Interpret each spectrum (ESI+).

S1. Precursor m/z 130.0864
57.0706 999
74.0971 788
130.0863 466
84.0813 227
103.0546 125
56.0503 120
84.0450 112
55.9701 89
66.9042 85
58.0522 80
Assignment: C6H12NO2+; most likely C6H11NO2 as [M+H]+. No structure assigned. Confidence 0.91. It comes off at 85 s. Energy setting: 30.
Possible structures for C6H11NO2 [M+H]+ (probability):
- Pipecolic acid, O=C(O)C1CCCCN1 18%
- N-(2-methylpropyl)-2-oxoacetamide, CC(C)CNC(=O)C=O 4%
- other 78%
Annotated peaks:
- 56.0503: C3H6N+ (C3H6O2 lost)
- 57.0706: C4H9+ (C2H3NO2 lost)
- 74.0971: C4H12N+ (C2O2 lost)
- 84.0450: C4H6NO+ (C2H6O lost)
- 84.0813: C5H10N+ (CH2O2 lost)
- 130.0863: C6H12NO2+ (precursor)

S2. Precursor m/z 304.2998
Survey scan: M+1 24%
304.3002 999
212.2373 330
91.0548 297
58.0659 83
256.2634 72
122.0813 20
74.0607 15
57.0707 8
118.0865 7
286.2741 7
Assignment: Benzododecinium, CCCCCCCCCCCC[N+](C)(C)Cc1ccccc1 or a close isomer (C21H38N, [M]+). Likely class: Benzene and substituted derivatives. Confidence 0.93. It comes off at 86 s. Energy setting: 30.
Possible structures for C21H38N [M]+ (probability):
- Benzododecinium, CCCCCCCCCCCC[N+](C)(C)Cc1ccccc1 47%
- other 53%
Annotated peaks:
- 58.0659: C3H8N+
- 91.0548: C7H7+
- 212.2373: C14H30N+ (C7H8 lost)
- 304.3002: C21H38N+ (precursor)

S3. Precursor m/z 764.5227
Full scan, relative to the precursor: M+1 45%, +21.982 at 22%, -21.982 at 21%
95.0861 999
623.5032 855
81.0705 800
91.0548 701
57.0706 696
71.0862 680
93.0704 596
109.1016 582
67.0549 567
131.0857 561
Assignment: PE 38:6, C43H74NO8P, [M+H]+; phosphatidylethanolamine by its class-specific fragments. It comes off at 87 s. Energy setting: 30.
Annotated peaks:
- 57.0706: C4H9+
- 67.0549: C5H7+
- 71.0862: C5H11+
- 81.0705: C6H9+
- 91.0548: C7H7+
- 93.0704: C7H9+
- 95.0861: C7H11+
- 109.1016: C8H13+
- 131.0857: C10H11+

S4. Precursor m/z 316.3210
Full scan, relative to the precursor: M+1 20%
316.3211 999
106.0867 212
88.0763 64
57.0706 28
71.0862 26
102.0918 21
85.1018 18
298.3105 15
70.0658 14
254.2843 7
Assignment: Composition C19H42NO2+; not identified further. Confidence 1.00. It comes off at 88 s. Energy setting: 30.
Annotated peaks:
- 57.0706: C4H9+
- 71.0862: C5H11+
- 85.1018: C6H13+
- 316.3211: C19H42NO2+ (precursor)

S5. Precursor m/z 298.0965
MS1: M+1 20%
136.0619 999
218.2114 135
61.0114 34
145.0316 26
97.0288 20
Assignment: 5'-methylthioadenosine, C11H15N5O3S, [M+H]+, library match (level 2). SMILES CSCC1OC(n2cnc3c(N)ncnc32)C(O)C1O. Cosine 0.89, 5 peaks. It comes off at 88 s. Energy setting: 30.
Annotated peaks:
- 61.0114: C2H5S+
- 97.0288: C5H5O2+
- 136.0619: C5H6N5+ protonated adenine
- 145.0316: C6H9O2S+

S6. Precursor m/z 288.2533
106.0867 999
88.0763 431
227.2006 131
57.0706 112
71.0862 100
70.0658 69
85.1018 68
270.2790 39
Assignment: [M+H]+, C16H33NO3, CCCCCCCCCCCC(=O)N(CCO)CCO, Lauryl diethanolamide [level 2] Chain, branch and double-bond positions are not determined. Belongs to Fatty Acyls. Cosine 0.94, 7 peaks. It comes off at 88 s. Energy setting: 30.
Annotated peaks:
- 57.0706: C4H9+
- 70.0658: C4H8N+
- 71.0862: C5H11+
- 85.1018: C6H13+
- 88.0763: C4H10NO+
- 106.0867: C4H12NO2+
- 227.2006: C14H27O2+ (C2H7NO lost)

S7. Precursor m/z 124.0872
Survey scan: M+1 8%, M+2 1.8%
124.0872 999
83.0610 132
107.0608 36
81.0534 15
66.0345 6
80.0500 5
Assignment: Composition C6H10N3+; not identified further. Confidence 0.97. It comes off at 89 s. Energy setting: 30.
Annotated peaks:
- 66.0345: C4H4N+ (C2H6N2 lost)
- 83.0610: C4H7N2+ (C2H3N lost)
- 107.0608: C6H7N2+ (NH3 lost)
- 124.0872: C6H10N3+ (precursor)

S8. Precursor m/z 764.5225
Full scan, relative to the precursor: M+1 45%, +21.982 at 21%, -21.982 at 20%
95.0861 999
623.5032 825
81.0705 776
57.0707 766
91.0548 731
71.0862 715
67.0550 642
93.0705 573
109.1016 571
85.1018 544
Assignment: Lipid: PE 38:6 (C43H74NO8P, [M+H]+). Sum composition; the individual chains are not resolved. It comes off at 91 s. Energy setting: 30.
Annotated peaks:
- 57.0707: C4H9+
- 67.0550: C5H7+
- 71.0862: C5H11+
- 81.0705: C6H9+
- 85.1018: C6H13+
- 91.0548: C7H7+
- 93.0705: C7H9+
- 95.0861: C7H11+
- 109.1016: C8H13+

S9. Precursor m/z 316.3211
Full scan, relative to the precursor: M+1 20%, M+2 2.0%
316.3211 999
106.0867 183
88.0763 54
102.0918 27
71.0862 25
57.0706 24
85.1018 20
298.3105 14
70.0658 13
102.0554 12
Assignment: Composition C19H42NO2+; not identified further. Confidence 1.00. It comes off at 92 s. Energy setting: 30.
Annotated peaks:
- 57.0706: C4H9+
- 71.0862: C5H11+
- 85.1018: C6H13+
- 316.3211: C19H42NO2+ (precursor)

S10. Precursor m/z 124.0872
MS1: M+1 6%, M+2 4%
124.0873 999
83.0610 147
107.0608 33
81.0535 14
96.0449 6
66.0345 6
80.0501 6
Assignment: Composition C6H10N3+; not identified further. Likely class: Diazines. Confidence 1.00. It comes off at 92 s. Energy setting: 30.
Annotated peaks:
- 66.0345: C4H4N+ (C2H6N2 lost)
- 80.0501: C5H6N+ (CH4N2 lost)
- 83.0610: C4H7N2+ (C2H3N lost)
- 107.0608: C6H7N2+ (NH3 lost)
- 124.0873: C6H10N3+ (precursor)

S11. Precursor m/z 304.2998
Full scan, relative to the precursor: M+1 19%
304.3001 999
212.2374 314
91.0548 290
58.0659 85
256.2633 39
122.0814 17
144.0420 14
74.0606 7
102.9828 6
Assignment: Benzododecinium, CCCCCCCCCCCC[N+](C)(C)Cc1ccccc1 or a close isomer (C21H38N, [M]+). Likely class: Benzene and substituted derivatives. Confidence 0.94. It comes off at 94 s. Energy setting: 30.
Possible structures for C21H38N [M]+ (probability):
- Benzododecinium, CCCCCCCCCCCC[N+](C)(C)Cc1ccccc1 47%
- other 53%
Annotated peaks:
- 58.0659: C3H8N+
- 91.0548: C7H7+
- 212.2374: C14H30N+ (C7H8 lost)
- 304.3001: C21H38N+ (precursor)

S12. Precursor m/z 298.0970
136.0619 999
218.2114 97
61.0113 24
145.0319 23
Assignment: Putatively 5'-methylthioadenosine (C11H15N5O3S, [M+H]+): CSCC1OC(n2cnc3c(N)ncnc32)C(O)C1O. Compound class: Nucleosides, nucleotides, and analogues / 5-deoxyribonucleosides. It comes off at 95 s. Energy setting: 30.
Annotated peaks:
- 61.0113: C2H5S+
- 136.0619: C5H6N5+ protonated adenine
- 145.0319: C6H9O2S+

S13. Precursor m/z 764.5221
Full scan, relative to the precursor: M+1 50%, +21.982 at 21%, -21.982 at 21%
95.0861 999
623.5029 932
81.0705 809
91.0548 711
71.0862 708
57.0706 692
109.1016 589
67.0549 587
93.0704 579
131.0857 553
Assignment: [M+H]+ of PE 38:6, C43H74NO8P (rule-based lipid annotation). Sum composition; the individual chains are not resolved. It comes off at 95 s. Energy setting: 30.
Annotated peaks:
- 57.0706: C4H9+
- 67.0549: C5H7+
- 71.0862: C5H11+
- 81.0705: C6H9+
- 91.0548: C7H7+
- 93.0704: C7H9+
- 95.0861: C7H11+
- 109.1016: C8H13+
- 131.0857: C10H11+

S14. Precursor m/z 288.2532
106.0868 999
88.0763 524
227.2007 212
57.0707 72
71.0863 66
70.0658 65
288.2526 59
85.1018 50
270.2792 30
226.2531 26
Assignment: [M+H]+ of Lauryl diethanolamide (C16H33NO3); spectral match. CCCCCCCCCCCC(=O)N(CCO)CCO Branching and double-bond position are not determined by this spectrum. Class: Lipids and lipid-like molecules / Fatty Acyls. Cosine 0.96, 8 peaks. It comes off at 96 s. Energy setting: 30.
Annotated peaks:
- 57.0707: C4H9+
- 70.0658: C4H8N+
- 71.0863: C5H11+
- 85.1018: C6H13+
- 88.0763: C4H10NO+
- 106.0868: C4H12NO2+
- 227.2007: C14H27O2+ (C2H7NO lost)
- 288.2526: C16H34NO3+ (precursor)

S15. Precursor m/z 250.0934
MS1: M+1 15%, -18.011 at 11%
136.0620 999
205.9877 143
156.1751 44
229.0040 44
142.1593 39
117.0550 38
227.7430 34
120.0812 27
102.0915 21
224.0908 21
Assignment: Composition C10H12N5O3+; not identified further. Another ion of the same compound would help confirm this. Confidence 0.90. It comes off at 96 s. Energy setting: 30.
Annotated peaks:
- 136.0620: C5H6N5+

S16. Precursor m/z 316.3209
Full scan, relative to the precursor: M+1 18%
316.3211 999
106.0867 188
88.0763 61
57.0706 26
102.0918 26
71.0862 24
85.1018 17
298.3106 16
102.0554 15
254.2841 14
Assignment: Composition C19H42NO2+; not identified further. Confidence 1.00. It comes off at 96 s. Energy setting: 30.
Annotated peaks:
- 57.0706: C4H9+
- 71.0862: C5H11+
- 85.1018: C6H13+
- 298.3106: C19H40NO+ (H2O lost)
- 316.3211: C19H42NO2+ (precursor)

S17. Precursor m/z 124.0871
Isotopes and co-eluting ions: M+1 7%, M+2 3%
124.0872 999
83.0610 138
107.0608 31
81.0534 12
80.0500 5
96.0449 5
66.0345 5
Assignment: Composition C6H10N3+; not identified further. Likely class: Diazines. Confidence 1.00. It comes off at 97 s. Energy setting: 30.
Annotated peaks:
- 83.0610: C4H7N2+ (C2H3N lost)
- 107.0608: C6H7N2+ (NH3 lost)
- 124.0872: C6H10N3+ (precursor)

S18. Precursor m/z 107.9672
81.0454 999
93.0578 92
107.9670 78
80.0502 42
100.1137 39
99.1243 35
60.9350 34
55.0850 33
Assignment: Unassigned. It comes off at 97 s. Energy setting: 30.

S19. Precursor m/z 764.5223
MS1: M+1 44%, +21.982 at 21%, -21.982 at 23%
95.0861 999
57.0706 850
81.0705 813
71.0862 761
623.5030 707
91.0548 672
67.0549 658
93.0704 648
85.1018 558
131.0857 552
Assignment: phosphatidylethanolamine; PE 38:6; C43H74NO8P; [M+H]+. It comes off at 99 s. Energy setting: 30.
Annotated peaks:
- 57.0706: C4H9+
- 67.0549: C5H7+
- 71.0862: C5H11+
- 81.0705: C6H9+
- 85.1018: C6H13+
- 91.0548: C7H7+
- 93.0704: C7H9+
- 95.0861: C7H11+
- 131.0857: C10H11+

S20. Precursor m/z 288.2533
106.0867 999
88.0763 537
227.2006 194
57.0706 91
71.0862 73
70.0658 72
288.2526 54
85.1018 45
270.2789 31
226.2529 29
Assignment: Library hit: Lauryl diethanolamide; C16H33NO3; [M+H]+; C(CCCCCCCC)CCC(=O)N(CCO)CCO. The spectrum does not place double bonds or branches. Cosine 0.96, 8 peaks. It comes off at 99 s. Energy setting: 30.
Annotated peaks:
- 57.0706: C4H9+
- 70.0658: C4H8N+
- 71.0862: C5H11+
- 85.1018: C6H13+
- 88.0763: C4H10NO+
- 106.0867: C4H12NO2+
- 227.2006: C14H27O2+ (C2H7NO lost)
- 288.2526: C16H34NO3+ (precursor)

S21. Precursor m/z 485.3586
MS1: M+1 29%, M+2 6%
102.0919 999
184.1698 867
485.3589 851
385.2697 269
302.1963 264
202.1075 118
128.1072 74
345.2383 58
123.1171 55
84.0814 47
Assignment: C26H49N2O6+; most likely C26H48N2O6 as [M+H]+. No structure assigned. Likely class: Piperidines. Confidence 0.99. It comes off at 99 s. Energy setting: 30.
Possible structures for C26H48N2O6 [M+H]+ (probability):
- CC1(C)CC(OC(=O)CCC(=O)OC2CC(C)(C)N(CCO)C(C)(C)C2)CC(C)(C)N1CCO 49%
- CCON1C(C)(C)CC(OC(=O)CCC(=O)OC2CC(C)(C)N(OCC)C(C)(C)C2)CC1(C)C 5%
- other 46%
Annotated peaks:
- 84.0814: C5H10N+
- 102.0919: C5H12NO+
- 123.1171: C9H15+
- 128.1072: C7H14NO+
- 184.1698: C11H22NO+
- 202.1075: C9H16NO4+
- 485.3589: C26H49N2O6+ (precursor)

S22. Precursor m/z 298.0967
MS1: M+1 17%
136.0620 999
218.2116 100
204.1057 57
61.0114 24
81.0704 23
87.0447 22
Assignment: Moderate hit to 5'-methylthioadenosine, CSCC1OC(n2cnc3c(N)ncnc32)C(O)C1O; C11H15N5O3S as [M+H]+. The formula is firmer than the structure. Belongs to Nucleosides, nucleotides, and analogues / 5-deoxyribonucleosides. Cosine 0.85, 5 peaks. It comes off at 100 s. Energy setting: 30.
Annotated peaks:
- 61.0114: C2H5S+
- 136.0620: C5H6N5+

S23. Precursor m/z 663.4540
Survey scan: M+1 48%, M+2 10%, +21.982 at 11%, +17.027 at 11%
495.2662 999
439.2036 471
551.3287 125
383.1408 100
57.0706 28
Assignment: No confident match or formula. It comes off at 100 s. Energy setting: 30.

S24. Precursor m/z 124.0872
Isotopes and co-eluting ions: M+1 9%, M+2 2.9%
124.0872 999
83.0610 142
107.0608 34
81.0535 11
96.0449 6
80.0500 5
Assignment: Composition C6H10N3+; not identified further. Confidence 0.99. It comes off at 101 s. Energy setting: 30.
Annotated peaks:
- 83.0610: C4H7N2+ (C2H3N lost)
- 107.0608: C6H7N2+ (NH3 lost)
- 124.0872: C6H10N3+ (precursor)

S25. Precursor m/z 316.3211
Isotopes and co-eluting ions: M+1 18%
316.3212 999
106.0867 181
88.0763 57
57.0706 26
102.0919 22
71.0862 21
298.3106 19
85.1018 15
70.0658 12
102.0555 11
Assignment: Composition C19H42NO2+; not identified further. Confidence 1.00. It comes off at 101 s. Energy setting: 30.
Annotated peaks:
- 57.0706: C4H9+
- 71.0862: C5H11+
- 85.1018: C6H13+
- 298.3106: C19H40NO+ (H2O lost)
- 316.3212: C19H42NO2+ (precursor)

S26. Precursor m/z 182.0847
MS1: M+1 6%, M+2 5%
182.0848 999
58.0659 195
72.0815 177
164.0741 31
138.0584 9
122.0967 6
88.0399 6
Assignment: C6H16NO3S+; most likely C6H15NO3S as [M+H]+. No structure assigned. Confidence 0.97. It comes off at 102 s. Energy setting: 30.
Possible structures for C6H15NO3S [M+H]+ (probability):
- CN(C)CCS(=O)(=O)CCO (in silico) 14%
- other 86%
Annotated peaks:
- 58.0659: C3H8N+
- 72.0815: C4H10N+
- 138.0584: C4H12NO2S+ (C2H4O lost)
- 164.0741: C6H14NO2S+ (H2O lost)
- 182.0848: C6H16NO3S+ (precursor)

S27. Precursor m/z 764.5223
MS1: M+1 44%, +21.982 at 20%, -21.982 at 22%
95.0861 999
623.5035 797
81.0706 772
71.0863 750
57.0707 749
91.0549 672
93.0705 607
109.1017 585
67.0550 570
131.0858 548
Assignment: phosphatidylethanolamine; PE 38:6; C43H74NO8P; [M+H]+. It comes off at 103 s. Energy setting: 30.
Annotated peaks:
- 57.0707: C4H9+
- 67.0550: C5H7+
- 71.0863: C5H11+
- 81.0706: C6H9+
- 91.0549: C7H7+
- 93.0705: C7H9+
- 95.0861: C7H11+
- 109.1017: C8H13+
- 131.0858: C10H11+

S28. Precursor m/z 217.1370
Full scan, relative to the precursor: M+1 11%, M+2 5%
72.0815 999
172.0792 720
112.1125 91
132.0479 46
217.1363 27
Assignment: Tentative composition C10H21N2OS+. Confidence 0.90. It comes off at 103 s. Energy setting: 30.
Annotated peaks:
- 72.0815: C4H10N+
- 112.1125: C7H14N+
- 132.0479: C5H10NOS+ (C5H11N lost)
- 172.0792: C8H14NOS+ (C2H7N lost)
- 217.1363: C10H21N2OS+ (precursor)

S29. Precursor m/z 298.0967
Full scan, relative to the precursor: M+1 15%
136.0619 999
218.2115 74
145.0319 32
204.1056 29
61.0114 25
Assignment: Neutral formula C11H15N5O3S ([M+H]+); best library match 5'-methylthioadenosine, SMILES CSCC1OC(n2cnc3c(N)ncnc32)C(O)C1O. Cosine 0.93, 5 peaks. It comes off at 104 s. Energy setting: 30.
Annotated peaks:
- 61.0114: C2H5S+
- 136.0619: C5H6N5+ protonated adenine
- 145.0319: C6H9O2S+

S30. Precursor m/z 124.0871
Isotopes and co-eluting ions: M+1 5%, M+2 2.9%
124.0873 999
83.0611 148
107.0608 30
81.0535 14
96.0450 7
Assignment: Composition C6H10N3+; not identified further. Confidence 1.00. It comes off at 105 s. Energy setting: 30.
Annotated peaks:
- 83.0611: C4H7N2+ (C2H3N lost)
- 107.0608: C6H7N2+ (NH3 lost)
- 124.0873: C6H10N3+ (precursor)

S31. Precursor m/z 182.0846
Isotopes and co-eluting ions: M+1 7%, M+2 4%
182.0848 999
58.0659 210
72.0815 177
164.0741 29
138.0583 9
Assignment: C6H16NO3S+; most likely C6H15NO3S as [M+H]+. No structure assigned. Confidence 0.97. It comes off at 105 s. Energy setting: 30.
Possible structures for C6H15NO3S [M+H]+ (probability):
- CN(C)CCS(=O)(=O)CCO (in silico) 14%
- other 86%
Annotated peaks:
- 58.0659: C3H8N+
- 72.0815: C4H10N+
- 138.0583: C4H12NO2S+ (C2H4O lost)
- 164.0741: C6H14NO2S+ (H2O lost)
- 182.0848: C6H16NO3S+ (precursor)

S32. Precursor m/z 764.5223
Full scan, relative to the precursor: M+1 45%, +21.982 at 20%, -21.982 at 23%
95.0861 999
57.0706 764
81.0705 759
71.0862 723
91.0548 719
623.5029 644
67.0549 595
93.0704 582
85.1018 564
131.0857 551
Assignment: phosphatidylethanolamine; PE 38:6; C43H74NO8P; [M+H]+. It comes off at 107 s. Energy setting: 30.
Annotated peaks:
- 57.0706: C4H9+
- 67.0549: C5H7+
- 71.0862: C5H11+
- 81.0705: C6H9+
- 85.1018: C6H13+
- 91.0548: C7H7+
- 93.0704: C7H9+
- 95.0861: C7H11+
- 131.0857: C10H11+

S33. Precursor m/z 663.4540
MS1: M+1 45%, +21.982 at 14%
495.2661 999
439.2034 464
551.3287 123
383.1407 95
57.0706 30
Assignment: Unknown. It comes off at 107 s. Energy setting: 30.

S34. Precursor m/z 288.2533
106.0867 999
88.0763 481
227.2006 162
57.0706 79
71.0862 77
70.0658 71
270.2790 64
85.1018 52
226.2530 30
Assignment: Level 2: Lauryl diethanolamide | C16H33NO3 | [M+H]+ | CCCCCCCCCCCC(=O)N(CCO)CCO The spectrum does not place double bonds or branches. Belongs to Lipids and lipid-like molecules > Fatty Acyls. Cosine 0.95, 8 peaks. It comes off at 108 s. Energy setting: 30.
Annotated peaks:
- 57.0706: C4H9+
- 70.0658: C4H8N+
- 71.0862: C5H11+
- 85.1018: C6H13+
- 88.0763: C4H10NO+
- 106.0867: C4H12NO2+
- 227.2006: C14H27O2+ (C2H7NO lost)

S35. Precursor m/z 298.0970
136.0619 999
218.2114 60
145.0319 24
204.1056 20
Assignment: Neutral formula C11H15N5O3S ([M+H]+); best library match 5'-methylthioadenosine, SMILES CSCC1OC(n2cnc3c(N)ncnc32)C(O)C1O. (5-deoxyribonucleosides). It comes off at 108 s. Energy setting: 30.
Annotated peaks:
- 136.0619: C5H6N5+ protonated adenine
- 145.0319: C6H9O2S+

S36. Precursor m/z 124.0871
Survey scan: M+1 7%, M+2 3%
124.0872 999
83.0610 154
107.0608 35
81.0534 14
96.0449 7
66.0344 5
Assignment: Composition C6H10N3+; not identified further. Confidence 0.99. It comes off at 109 s. Energy setting: 30.
Annotated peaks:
- 83.0610: C4H7N2+ (C2H3N lost)
- 107.0608: C6H7N2+ (NH3 lost)
- 124.0872: C6H10N3+ (precursor)

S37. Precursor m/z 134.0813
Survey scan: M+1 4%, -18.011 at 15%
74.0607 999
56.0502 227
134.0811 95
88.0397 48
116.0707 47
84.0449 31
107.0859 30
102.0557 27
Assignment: C5H12NO3+; most likely C5H11NO3 as [M+H]+. No structure assigned. Likely class: Carboxylic acids and derivatives. Confidence 0.97. It comes off at 109 s. Energy setting: 30.
Possible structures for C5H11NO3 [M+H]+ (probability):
- methyl (2S,3S)-2-amino-3-hydroxybutanoate, COC(=O)C(N)C(C)O 14%
- methyl (2S)-2-amino-4-hydroxybutanoate, COC(=O)C(N)CCO (in silico) 3%
- other 83%
Annotated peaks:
- 56.0502: C3H6N+ (C2H6O3 lost)
- 74.0607: C3H8NO+ (C2H4O2 lost)
- 88.0397: C3H6NO2+ (C2H6O lost)
- 116.0707: C5H10NO2+ (H2O lost)
- 134.0811: C5H12NO3+ (precursor)

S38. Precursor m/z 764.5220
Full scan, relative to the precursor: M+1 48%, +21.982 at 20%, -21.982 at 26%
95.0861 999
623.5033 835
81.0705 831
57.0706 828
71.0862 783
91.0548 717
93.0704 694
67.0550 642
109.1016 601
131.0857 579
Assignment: phosphatidylethanolamine; PE 38:6; C43H74NO8P; [M+H]+. Sum composition; the individual chains are not resolved. It comes off at 111 s. Energy setting: 30.
Annotated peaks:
- 57.0706: C4H9+
- 67.0550: C5H7+
- 71.0862: C5H11+
- 81.0705: C6H9+
- 91.0548: C7H7+
- 93.0704: C7H9+
- 95.0861: C7H11+
- 109.1016: C8H13+
- 131.0857: C10H11+

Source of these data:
Organism: Mus musculus
MS platform: Thermo Q Exactive HF-X Orbitrap
Material: Liver
Genotype: hepatic Pptc7 knockout
Treatment: fasting 18 h
Extract: acetonitrile/methanol/water 4/4/2
Method: HILIC positive mode
This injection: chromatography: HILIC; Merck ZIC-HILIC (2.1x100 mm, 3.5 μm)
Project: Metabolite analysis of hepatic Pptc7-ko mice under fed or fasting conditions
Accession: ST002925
